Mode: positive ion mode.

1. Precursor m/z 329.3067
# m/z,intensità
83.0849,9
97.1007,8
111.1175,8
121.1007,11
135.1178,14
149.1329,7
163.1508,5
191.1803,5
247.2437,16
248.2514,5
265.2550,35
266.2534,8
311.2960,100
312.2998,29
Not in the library, but it fragments like Methyl 12-hydroxyoctadecanoate (CCCCCCC(O)CCCCCCCCCCC(=O)OC) offset by +14.0157 = +CH2. So [M+H]+ of C20H40O3. Suggests one more CH2 (methylated form or homolog). Treat the relationship as a lead only. Retention time: 10.4 min.
Annotated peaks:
83.0849 C6H11+
97.1007 C7H13+
111.1175 C8H15+
121.1007 C9H13+
135.1178 C10H15+ (C10H26O3 lost)
149.1329 C11H17+ (C9H24O3 lost)
247.2437 C18H31+ (C2H10O3 lost)
265.2550 C18H33O+ (C2H8O2 lost)
311.2960 C20H39O2+ (H2O lost)

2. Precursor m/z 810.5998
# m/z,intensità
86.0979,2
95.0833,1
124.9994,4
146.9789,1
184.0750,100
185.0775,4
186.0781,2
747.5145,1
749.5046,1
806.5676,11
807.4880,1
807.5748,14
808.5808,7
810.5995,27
[M+H]+ of PC 38:4, C46H84NO8P (rule-based lipid annotation). Sum composition; the individual chains are not resolved. Retention time: 12.7 min.

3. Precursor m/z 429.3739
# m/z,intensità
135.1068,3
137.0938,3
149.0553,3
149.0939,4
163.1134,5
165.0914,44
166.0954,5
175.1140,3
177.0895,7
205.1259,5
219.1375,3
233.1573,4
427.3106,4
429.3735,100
The ion is C29H49O2+. Retention time: 13.6 min.
Annotated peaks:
163.1134 C11H15O+
165.0914 C10H13O2+
177.0895 C11H13O2+
219.1375 C14H19O2+
429.3735 C29H49O2+ (precursor)

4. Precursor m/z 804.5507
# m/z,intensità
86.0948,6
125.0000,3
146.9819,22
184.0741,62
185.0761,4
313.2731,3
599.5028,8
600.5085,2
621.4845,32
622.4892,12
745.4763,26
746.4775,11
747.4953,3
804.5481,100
The ion is C44H80NNaO8P+. Retention time: 14.6 min.
Annotated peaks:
146.9819 C2H5NaO4P+
313.2731 C19H37O3+
745.4763 C41H71NaO8P+ (C3H9N lost)
747.4953 C41H73NaO8P+ (C3H7N lost)
804.5481 C44H80NNaO8P+ (precursor)

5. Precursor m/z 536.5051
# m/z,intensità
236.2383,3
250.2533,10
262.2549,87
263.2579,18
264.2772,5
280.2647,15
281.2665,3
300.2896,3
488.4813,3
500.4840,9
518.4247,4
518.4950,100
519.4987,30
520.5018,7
Ion C34H66NO3+, likely [M+H]+ of C34H65NO3; structure open. Retention time: 13.2 min.
Annotated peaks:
250.2533 C17H32N+
262.2549 C18H32N+
280.2647 C18H34NO+
500.4840 C34H62NO+ (2 H2O lost)
518.4950 C34H64NO2+ (H2O lost)

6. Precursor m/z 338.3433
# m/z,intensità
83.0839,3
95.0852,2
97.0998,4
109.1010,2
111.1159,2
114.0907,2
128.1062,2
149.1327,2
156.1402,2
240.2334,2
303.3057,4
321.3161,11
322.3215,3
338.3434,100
Lipid FA 22:1 amide (C22H43NO, [M+H]+), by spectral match. Double-bond position and branching are not determined. Retention time: 11.6 min.
Annotated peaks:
95.0852 C7H11+
97.0998 C7H13+
109.1010 C8H13+
111.1159 C8H15+
114.0907 C6H12NO+
128.1062 C7H14NO+
149.1327 C11H17+ (C11H27NO lost)
240.2334 C15H30NO+ (C7H14 lost)
303.3057 C22H39+ (H2O + NH3 lost)
321.3161 C22H41O+ (NH3 lost)
338.3434 C22H44NO+ (precursor)

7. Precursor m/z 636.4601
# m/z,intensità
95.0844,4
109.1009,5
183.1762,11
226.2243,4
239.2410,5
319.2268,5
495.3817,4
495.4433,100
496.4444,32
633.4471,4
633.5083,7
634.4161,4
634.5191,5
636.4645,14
phosphatidylethanolamine; PE 28:0; C33H66NO8P; [M+H]+. Sum composition; the individual chains are not resolved. Retention time: 12.0 min.
Annotated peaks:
109.1009 C8H13+
183.1762 C12H23O+
319.2268 C20H31O3+
495.3817 C26H56O6P+ (C7H11NO2 lost)
495.4433 C31H59O4+ (C2H8NO4P lost)
636.4645 C33H67NO8P+ (precursor)

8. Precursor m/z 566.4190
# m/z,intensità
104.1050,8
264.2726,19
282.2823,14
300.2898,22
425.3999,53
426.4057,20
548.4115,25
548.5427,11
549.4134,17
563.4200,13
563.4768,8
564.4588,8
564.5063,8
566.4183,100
[M+H]+ of LPE 24:0, C29H60NO7P (rule-based lipid annotation). Branching and the place of the chain on the backbone are not determined. Retention time: 11.3 min.
Annotated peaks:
300.2898 C18H38NO2+
425.3999 C27H53O3+ (C2H8NO4P lost)
548.4115 C29H59NO6P+ (H2O lost)
566.4183 C29H61NO7P+ (precursor)

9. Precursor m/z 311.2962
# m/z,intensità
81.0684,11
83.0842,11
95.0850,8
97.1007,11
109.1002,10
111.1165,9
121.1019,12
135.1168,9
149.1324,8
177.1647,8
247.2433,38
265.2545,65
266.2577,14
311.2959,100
FA 18:1 ethyl ester, C20H38O2, [M+H]+ (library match). Double-bond position and branching are not determined. Retention time: 10.4 min.
Annotated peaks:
81.0684 C6H9+
83.0842 C6H11+
95.0850 C7H11+
97.1007 C7H13+
109.1002 C8H13+
111.1165 C8H15+
121.1019 C9H13+ (C11H26O2 lost)
135.1168 C10H15+ (C10H24O2 lost)
149.1324 C11H17+ (C9H22O2 lost)
247.2433 C18H31+ (C2H8O2 lost)
265.2545 C18H33O+ (C2H6O lost)
311.2959 C20H39O2+ (precursor)

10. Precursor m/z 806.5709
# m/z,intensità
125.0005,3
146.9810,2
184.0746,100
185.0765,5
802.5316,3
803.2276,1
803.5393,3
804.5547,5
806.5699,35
Lipid: PC 38:6 (C46H80NO8P, [M+H]+). Retention time: 12.8 min.

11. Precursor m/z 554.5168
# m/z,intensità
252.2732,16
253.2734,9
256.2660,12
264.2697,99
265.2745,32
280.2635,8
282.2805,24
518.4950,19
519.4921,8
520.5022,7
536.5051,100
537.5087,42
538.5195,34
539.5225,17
Ion C34H68NO4+, likely [M+H]+ of C34H67NO4; structure open. Class: Organooxygen compounds. Retention time: 13.4 min.
Annotated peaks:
256.2660 C16H34NO+
264.2697 C18H34N+
280.2635 C18H34NO+
282.2805 C18H36NO+
518.4950 C34H64NO2+ (2 H2O lost)
536.5051 C34H66NO3+ (H2O lost)

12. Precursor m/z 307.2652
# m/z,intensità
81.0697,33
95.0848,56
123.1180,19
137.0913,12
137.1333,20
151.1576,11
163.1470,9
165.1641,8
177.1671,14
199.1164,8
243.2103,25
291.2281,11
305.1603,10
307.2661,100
The ion is C20H35O2+. Retention time: 11.2 min.
Annotated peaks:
81.0697 C6H9+
95.0848 C7H11+
123.1180 C9H15+ (C11H20O2 lost)
137.1333 C10H17+ (C10H18O2 lost)
163.1470 C12H19+ (C8H16O2 lost)
165.1641 C12H21+ (C8H14O2 lost)
243.2103 C18H27+ (C2H8O2 lost)
307.2661 C20H35O2+ (precursor)

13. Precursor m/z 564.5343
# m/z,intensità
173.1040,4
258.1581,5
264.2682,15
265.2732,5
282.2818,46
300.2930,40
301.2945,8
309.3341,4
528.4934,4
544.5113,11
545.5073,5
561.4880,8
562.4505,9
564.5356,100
Lipid: Cer 18:1;O2/18:1 (C36H69NO3, [M+H]+). Retention time: 13.4 min.
Annotated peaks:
264.2682 C18H34N+
282.2818 C18H36NO+
564.5356 C36H70NO3+ (precursor)

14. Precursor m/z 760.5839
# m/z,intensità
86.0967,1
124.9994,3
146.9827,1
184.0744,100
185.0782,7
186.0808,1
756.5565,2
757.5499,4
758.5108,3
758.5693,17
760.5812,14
Level 3: PC 34:1 | C42H82NO8P | [M+H]+. Retention time: 11.1 min.

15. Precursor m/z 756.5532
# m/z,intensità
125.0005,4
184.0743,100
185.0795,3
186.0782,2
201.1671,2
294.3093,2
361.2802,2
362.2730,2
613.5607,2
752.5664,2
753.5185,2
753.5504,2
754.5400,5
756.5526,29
phosphatidylcholine; PC 34:3; C42H78NO8P; [M+H]+. Retention time: 12.9 min.
Annotated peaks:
125.0005 C2H6O4P+
756.5526 C42H79NO8P+ (precursor)

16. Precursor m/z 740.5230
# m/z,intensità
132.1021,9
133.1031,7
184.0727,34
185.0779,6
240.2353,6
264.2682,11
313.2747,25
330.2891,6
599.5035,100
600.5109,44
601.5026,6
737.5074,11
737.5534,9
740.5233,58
The ion is C41H75NO8P+. Retention time: 13.2 min.
Annotated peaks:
132.1021 C6H14NO2+
184.0727 C5H15NO4P+
264.2682 C18H34N+
313.2747 C19H37O3+
599.5035 C39H67O4+ (C2H8NO4P lost)
600.5109 C35H71NO4P+ (C6H4O4 lost)
740.5233 C41H75NO8P+ (precursor)

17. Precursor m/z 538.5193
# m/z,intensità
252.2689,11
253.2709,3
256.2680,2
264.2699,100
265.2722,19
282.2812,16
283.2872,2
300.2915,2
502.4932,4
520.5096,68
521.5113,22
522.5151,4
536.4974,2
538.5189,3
[M+H]+ of Cer 18:1;O2/16:0, C34H67NO3 (rule-based lipid annotation). Double-bond positions are not determined. Retention time: 14.0 min.
Annotated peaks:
252.2689 C17H34N+
264.2699 C18H34N+
282.2812 C18H36NO+
520.5096 C34H66NO2+ (H2O lost)
538.5189 C34H68NO3+ (precursor)

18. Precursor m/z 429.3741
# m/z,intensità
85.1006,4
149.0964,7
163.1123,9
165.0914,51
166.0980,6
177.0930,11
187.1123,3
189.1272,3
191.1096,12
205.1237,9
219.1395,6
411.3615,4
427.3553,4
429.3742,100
The ion is C29H49O2+. Retention time: 12.8 min.
Structure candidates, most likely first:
Cc1c(C)c2c(c(C)c1O)C=CC(C)(CCCC(C)CCCC(C)CCCC(C)C)O2 as [M+H]+, p=0.12
Tocopherylquinone, CC1=C(C)C(=O)C(CCC(C)(O)CCCC(C)CCCC(C)CCCC(C)C)=C(C)C1=O as [M+H-H2O]+, p=0.09
Cc1c(C)c2c(c(C)c1O)CCC(C)(CCCC(C)CCCC(C)CCCC(C)(C)O)O2 as [M+H-H2O]+, p=0.04
13-hydroxy-alpha-tocopherol, Cc1c(C)c2c(c(C)c1O)CCC(C)(CCCC(C)CCCC(C)CCCC(C)CO)O2 as [M+H-H2O]+, p=0.03
none of these, p=0.72
Annotated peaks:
85.1006 C6H13+
149.0964 C10H13O+
163.1123 C11H15O+
165.0914 C10H13O2+
187.1123 C13H15O+
189.1272 C13H17O+
205.1237 C13H17O2+
219.1395 C14H19O2+
411.3615 C29H47O+ (H2O lost)
429.3742 C29H49O2+ (precursor)

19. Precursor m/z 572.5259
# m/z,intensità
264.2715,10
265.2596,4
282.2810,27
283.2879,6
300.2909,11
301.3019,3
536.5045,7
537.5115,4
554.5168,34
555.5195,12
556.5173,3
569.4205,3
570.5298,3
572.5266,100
Ion C34H70NO5+, likely [M+H]+ of C34H69NO5; structure open. Retention time: 12.9 min.
Annotated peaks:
282.2810 C18H36NO+
300.2909 C18H38NO2+
536.5045 C34H66NO3+ (2 H2O lost)
554.5168 C34H68NO4+ (H2O lost)
572.5266 C34H70NO5+ (precursor)

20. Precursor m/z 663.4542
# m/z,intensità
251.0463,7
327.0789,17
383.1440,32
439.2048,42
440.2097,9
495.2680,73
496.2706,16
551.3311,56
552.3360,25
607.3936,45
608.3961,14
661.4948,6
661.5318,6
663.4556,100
Tris(2,4-di-tert-butylphenyl)phosphate, C42H63O4P, [M+H]+, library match (level 2). SMILES CC(C)(C)c1ccc(OP(=O)(Oc2ccc(C(C)(C)C)cc2C(C)(C)C)Oc2ccc(C(C)(C)C)cc2C(C)(C)C)c(C(C)(C)C)c1. Retention time: 11.7 min.
Annotated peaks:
383.1440 C22H24O4P+
439.2048 C26H32O4P+
495.2680 C30H40O4P+ (C12H24 lost)
551.3311 C34H48O4P+ (C8H16 lost)
607.3936 C38H56O4P+ (C4H8 lost)
663.4556 C42H64O4P+ (precursor)

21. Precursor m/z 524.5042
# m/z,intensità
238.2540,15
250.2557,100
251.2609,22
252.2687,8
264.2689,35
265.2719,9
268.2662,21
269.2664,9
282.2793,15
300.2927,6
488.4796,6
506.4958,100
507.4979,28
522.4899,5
[M+H]+ of Cer 33:1;O2, C33H65NO3 (rule-based lipid annotation). Retention time: 13.4 min.
Annotated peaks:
238.2540 C16H32N+
252.2687 C17H34N+
264.2689 C18H34N+
268.2662 C17H34NO+
282.2793 C18H36NO+
300.2927 C18H38NO2+
488.4796 C33H62NO+ (2 H2O lost)
506.4958 C33H64NO2+ (H2O lost)

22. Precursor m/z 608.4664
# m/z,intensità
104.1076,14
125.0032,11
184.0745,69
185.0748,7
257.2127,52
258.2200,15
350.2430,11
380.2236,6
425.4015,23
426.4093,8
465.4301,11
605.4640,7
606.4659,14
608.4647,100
lysophosphatidylcholine; LPC 24:0; C32H66NO7P; [M+H]+. The spectrum gives chain length, not branching or attachment site. Retention time: 11.8 min.
Annotated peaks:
104.1076 C5H14NO+
257.2127 C15H29O3+
258.2200 C18H28N+
350.2430 C17H37NO4P+
380.2236 C17H35NO6P+
425.4015 C27H53O3+ (C5H14NO4P lost)
426.4093 C30H52N+ (C2H15O7P lost)
465.4301 C30H57O3+ (C2H10NO4P lost)
608.4647 C32H67NO7P+ (precursor)

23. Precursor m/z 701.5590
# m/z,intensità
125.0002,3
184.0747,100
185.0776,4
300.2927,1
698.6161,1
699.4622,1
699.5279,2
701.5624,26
Fragments are those of a sphingomyelin. Mass fits SM 34:2;O2, C39H77N2O6P, as [M+H]+. Retention time: 11.6 min.

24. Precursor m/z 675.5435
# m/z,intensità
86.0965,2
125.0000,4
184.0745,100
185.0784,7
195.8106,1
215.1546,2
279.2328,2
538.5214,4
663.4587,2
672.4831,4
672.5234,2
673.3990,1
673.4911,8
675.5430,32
Lipid: SM 32:1;O2 (C37H75N2O6P, [M+H]+). Sum composition; the individual chains are not resolved. Retention time: 11.4 min.
Annotated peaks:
538.5214 C34H68NO3+ (C3H8NO3P lost)
675.5430 C37H76N2O6P+ (precursor)

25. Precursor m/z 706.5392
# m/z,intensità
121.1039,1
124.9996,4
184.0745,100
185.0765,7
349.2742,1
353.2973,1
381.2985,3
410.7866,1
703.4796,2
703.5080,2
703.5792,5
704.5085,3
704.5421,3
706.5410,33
[M+H]+ of PC 30:0, C38H76NO8P (rule-based lipid annotation). Retention time: 10.7 min.
Annotated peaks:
124.9996 C2H6O4P+
706.5410 C38H77NO8P+ (precursor)

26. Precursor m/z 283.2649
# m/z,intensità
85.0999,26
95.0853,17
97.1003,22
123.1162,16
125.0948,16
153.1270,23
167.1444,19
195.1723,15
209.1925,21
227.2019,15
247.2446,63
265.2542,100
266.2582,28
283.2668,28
The ion is C18H35O2+. Retention time: 10.5 min.
Annotated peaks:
85.0999 C6H13+ (C12H22O2 lost)
95.0853 C7H11+ (C11H24O2 lost)
97.1003 C7H13+ (C11H22O2 lost)
123.1162 C9H15+ (C9H20O2 lost)
125.0948 C8H13O+ (C10H22O lost)
153.1270 C10H17O+ (C8H18O lost)
167.1444 C11H19O+ (C7H16O lost)
227.2019 C14H27O2+ (C4H8 lost)
247.2446 C18H31+ (2 H2O lost)
265.2542 C18H33O+ (H2O lost)

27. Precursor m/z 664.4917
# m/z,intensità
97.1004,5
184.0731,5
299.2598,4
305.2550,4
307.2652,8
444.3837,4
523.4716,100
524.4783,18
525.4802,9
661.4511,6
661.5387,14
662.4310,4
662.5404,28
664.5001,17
Lipid: PE 30:0 (C35H70NO8P, [M+H]+). Only the total of carbons and double bonds is known. Retention time: 12.7 min.
Annotated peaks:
97.1004 C7H13+
307.2652 C20H35O2+
523.4716 C33H63O4+ (C2H8NO4P lost)

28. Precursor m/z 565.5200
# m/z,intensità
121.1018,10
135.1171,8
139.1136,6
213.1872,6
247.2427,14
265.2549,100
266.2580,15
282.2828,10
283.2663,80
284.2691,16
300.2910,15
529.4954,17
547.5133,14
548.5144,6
The ion is C36H69O4+. Retention time: 10.6 min.
Annotated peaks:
121.1018 C9H13+
135.1171 C10H15+
247.2427 C18H31+
265.2549 C18H33O+
529.4954 C36H65O2+ (2 H2O lost)
547.5133 C36H67O3+ (H2O lost)

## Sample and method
Organism or sample type: Mus musculus
MS platform: maXis
Preparation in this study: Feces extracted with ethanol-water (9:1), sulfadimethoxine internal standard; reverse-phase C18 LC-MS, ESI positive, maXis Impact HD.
This injection: time: 11 months; genotype: Iga knockout; extract: ethanol-water (9:1); method: reverse phase C18, ESI positive, maXis Impact HD; antibiotics: none; health: obese no IgA; treatment: high-fat diet; material: feces; strain: C57Bl/6
Study: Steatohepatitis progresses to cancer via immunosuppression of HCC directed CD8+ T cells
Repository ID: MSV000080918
